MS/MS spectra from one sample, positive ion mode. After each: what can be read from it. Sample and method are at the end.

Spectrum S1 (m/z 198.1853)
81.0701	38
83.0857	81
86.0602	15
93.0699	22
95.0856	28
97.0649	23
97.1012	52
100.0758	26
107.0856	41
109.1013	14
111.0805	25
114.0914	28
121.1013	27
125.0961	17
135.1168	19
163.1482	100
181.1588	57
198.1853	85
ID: The ion is C12H24NO+. Observed at 6.8 min.
Peak assignments: 198.1853 = C12H24NO+ precursor; 181.1588 = C12H21O+ (loss of NH3); 163.1482 = C12H19+ (loss of H2O + NH3); 135.1168 = C10H15+ (loss of C2H9NO); 125.0961 = C8H13O+ (loss of C4H11N); 121.1013 = C9H13+ (loss of C3H11NO); 114.0914 = C6H12NO+ (loss of C6H12); 111.0805 = C7H11O+ (loss of C5H13N); 109.1013 = C8H13+ (loss of C4H11NO); 107.0856 = C8H11+ (loss of C4H13NO); 100.0758 = C5H10NO+ (loss of C7H14); 97.1012 = C7H13+; 97.0649 = C6H9O+; 95.0856 = C7H11+; 93.0699 = C7H9+; 86.0602 = C4H8NO+; 83.0857 = C6H11+; 81.0701 = C6H9+

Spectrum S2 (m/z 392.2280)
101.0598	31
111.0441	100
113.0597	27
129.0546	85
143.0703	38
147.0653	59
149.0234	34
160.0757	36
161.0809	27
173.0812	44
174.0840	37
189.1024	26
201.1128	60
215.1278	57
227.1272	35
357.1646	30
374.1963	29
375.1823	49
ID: The ion is C18H34NO8+. Observed at 6.8 min.
Peak assignments: 227.1272 = C12H19O4+; 215.1278 = C11H19O4+; 201.1128 = C10H17O4+; 173.0812 = C8H13O4+; 161.0809 = C7H13O4+; 160.0757 = C10H10NO+; 149.0234 = C8H5O3+; 147.0653 = C6H11O4+; 143.0703 = C7H11O3+; 113.0597 = C6H9O2+; 111.0441 = C6H7O2+; 101.0598 = C5H9O2+

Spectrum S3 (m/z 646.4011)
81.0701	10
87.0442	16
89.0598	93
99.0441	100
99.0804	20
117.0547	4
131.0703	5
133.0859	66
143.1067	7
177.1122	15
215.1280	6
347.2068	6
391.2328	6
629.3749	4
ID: Likely formula C29H56O14 ([M+NH4]+, ion C29H60NO14+). Likely class: Carboxylic acids and derivatives. Observed at 6.9 min.
Peak assignments: 629.3749 = C29H57O14+ (loss of NH3); 347.2068 = C17H31O7+; 215.1280 = C11H19O4+; 177.1122 = C8H17O4+; 143.1067 = C8H15O2+; 133.0859 = C6H13O3+; 131.0703 = C6H11O3+; 117.0547 = C5H9O3+; 99.0804 = C6H11O+; 99.0441 = C5H7O2+; 89.0598 = C4H9O2+; 87.0442 = C4H7O2+; 81.0701 = C6H9+
Structure candidates for C29H56O14 [M+NH4]+, most likely first: C#CCOCCOCCOCCOCCOCCOCCOCCOCCOCCOCCOCCOCCOCCO: 0.21; not listed: 0.79

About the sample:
Source given for the study: environmental samples
MS platform: Q Exactive
Study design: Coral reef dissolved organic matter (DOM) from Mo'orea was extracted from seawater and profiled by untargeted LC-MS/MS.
Method: Q Exactive LC-MS/MS, PPL extract
Setting: coral reef, Mo'orea
Material: seawater DOM (PPL extract)
Dataset: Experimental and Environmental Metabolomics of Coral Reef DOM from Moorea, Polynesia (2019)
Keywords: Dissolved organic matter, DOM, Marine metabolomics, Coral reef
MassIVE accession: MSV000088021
